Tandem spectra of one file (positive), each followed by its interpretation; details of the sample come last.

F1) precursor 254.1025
70.065 4 C4H8N+ (loss of C8H8O5)
84.081 18 C5H10N+ (loss of C7H6O5)
85.065 3 C5H9O+ (loss of C7H7NO4)
87.044 25 C4H7O2+ (loss of C8H9NO3)
109.076 3
110.071 3
120.080 3 C8H10N+ (loss of C4H6O5)
122.060 4 C7H8NO+ (loss of C5H8O4)
126.055 5 C6H8NO2+ (loss of C6H8O3)
140.081 3
153.066 19
164.070 3 C9H10NO2+ (loss of C3H6O3)
167.081 3
168.066 19 C8H10NO3+ (loss of C4H6O2)
169.097 3
192.101 10
195.112 5
208.060 8 C10H10NO4+ (loss of C2H6O)
208.095 6
210.112 9
236.091 13
254.101 100 precursor
-> Composition C12H16NO5+; not identified further. tR 25 s.

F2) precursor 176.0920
60.056 44
70.066 63 C4H8N+ (loss of C3H6O4)
84.045 5 C4H6NO+ (loss of C3H8O3)
84.081 7 C5H10N+ (loss of C2H4O4)
87.044 71 C4H7O2+ (loss of C3H7NO2)
90.055 20 C3H8NO2+ (loss of C4H6O2)
98.060 51 C5H8NO+ (loss of C2H6O3)
112.076 43 C6H10NO+ (loss of CH2O2 + H2O)
116.071 100 C5H10NO2+ (loss of C2H4O2)
117.075 6
130.087 27 C6H12NO2+ (loss of CH2O2)
130.098 19
130.123 17
132.081 7
134.027 7
140.070 23 C7H10NO2+ (loss of 2 H2O)
148.076 5
158.060 6
158.082 8 C7H12NO3+ (loss of H2O)
158.093 7
160.076 7
176.092 72 precursor
-> Likely formula C7H13NO4 ([M+H]+, ion C7H14NO4+). tR 27 s.
Ranked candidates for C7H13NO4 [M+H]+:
Spermidic acid, O=C(O)CCCNCCC(=O)O: 15%
CC(CC(=O)O)NC(C)C(=O)O: 5%
other: 80%

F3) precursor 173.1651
69.070 3
71.050 8 C4H7O+ (loss of C5H14N2)
86.097 100 C5H12N+ (loss of C4H9NO)
100.076 9 C5H10NO+ (loss of C4H11N)
103.123 7 C5H15N2+ (loss of C4H6O)
156.139 41 C9H18NO+ (loss of NH3)
173.165 43 precursor
-> Likely formula C9H20N2O ([M+H]+, ion C9H21N2O+). Likely class: Carboximidic acids and derivatives. tR 28 s.
Ranked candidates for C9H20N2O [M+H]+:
N-(5-aminopentyl)butanamide, CCCC(=O)NCCCCCN (in silico): 11%
N-(5-aminopentyl)-2-methylpropanamide, CC(C)C(=O)NCCCCCN: 5%
other: 84%

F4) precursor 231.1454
84.081 6 C5H10N+ (loss of C4H9N3O3)
100.076 6 C5H10NO+ (loss of C4H9N3O2)
114.066 100 C4H8N3O+ (loss of C5H11NO2)
118.086 7 C5H12NO2+ (loss of C4H7N3O)
126.091 12 C7H12NO+ (loss of C2H7N3O2)
128.107 6 C7H14NO+ (loss of C2H5N3O2)
189.123 7 C8H17N2O3+ (loss of CH2N2)
231.145 18 precursor
-> Likely formula C9H18N4O3 ([M+H]+, ion C9H19N4O3+). Likely class: Carboxylic acids and derivatives. tR 29 s.
Ranked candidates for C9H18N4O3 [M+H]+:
CC(C)C(NC(=O)CN(C)C(=N)N)C(=O)O: 30%
CC(NC(=N)N)C(=O)NC(C(=O)O)C(C)C (in silico): 7%
other: 63%

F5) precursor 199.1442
70.066 14 C4H8N+ (loss of C6H11NO2)
72.081 18 C4H10N+ (loss of C6H9NO2)
74.097 28 C4H12N+ (loss of C6H7NO2)
84.081 8 C5H10N+ (loss of C5H9NO2)
86.097 5 C5H12N+ (loss of C5H7NO2)
100.076 7 C5H10NO+ (loss of C5H9NO)
112.075 6 C6H10NO+ (loss of C4H9NO)
122.060 30 C7H8NO+ (loss of C3H11NO)
128.107 6 C7H14NO+ (loss of C3H5NO)
136.076 31 C8H10NO+ (loss of C2H9NO)
137.107 14 C8H13N2+ (loss of C2H6O2)
140.071 63 C7H10NO2+ (loss of C3H9N)
151.124 19 C9H15N2+ (loss of CH4O2)
154.086 31 C8H12NO2+ (loss of C2H7N)
157.097 5 C7H13N2O2+ (loss of C3H6)
163.087 8
164.070 5
181.098 15
181.133 50 C10H17N2O+ (loss of H2O)
182.045 5
182.081 43
199.144 100 precursor
-> Composition C10H19N2O2+; not identified further. tR 31 s.

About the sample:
Organism or sample type: Mus musculus
Acquired on: Q Exactive
This injection: latitude and longitude as deposited: 40.10 N, 107.25 W; strain: C57BL/6N; method: C18 reverse phase, positive mode, Q Exactive; setting: chronic disruption of rhythms; treatment: heat-killed Mycobacterium vaccae immunization (vs vehicle); material: feces; social defeat: SD; time: day 62
Project: ONR Primary - Stool
Repository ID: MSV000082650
